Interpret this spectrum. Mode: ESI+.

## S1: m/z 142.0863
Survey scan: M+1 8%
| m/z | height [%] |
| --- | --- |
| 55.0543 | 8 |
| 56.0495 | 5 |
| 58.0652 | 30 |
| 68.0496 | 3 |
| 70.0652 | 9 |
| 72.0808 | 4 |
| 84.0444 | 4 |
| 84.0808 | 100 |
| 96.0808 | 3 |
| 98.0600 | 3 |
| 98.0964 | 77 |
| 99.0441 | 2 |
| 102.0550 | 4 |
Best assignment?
Best ion formula, uncertain: C7H12NO2+. (p = 0.76). It comes off at 90 s. CE 35.
Peak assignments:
- 55.0543 C4H7+ (C3H5NO2 lost)
- 56.0495 C3H6N+ (C4H6O2 lost)
- 58.0652 C3H8N+ (C4H4O2 lost)
- 70.0652 C4H8N+ (C3H4O2 lost)
- 84.0808 C5H10N+ (C2H2O2 lost)
- 98.0964 C6H12N+ (CO2 lost)
- 102.0550 C4H8NO2+ (C3H4 lost)

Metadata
Instrument: Thermo Orbitrap ID-X tribrid
Run type: pooled QC
Run details: chromatography: Reversed phase; Thermo Accucore C18 (100 2.1mm, 2.6um); material: Blood (plasma)
Dataset: Metabolomics of COVID patients
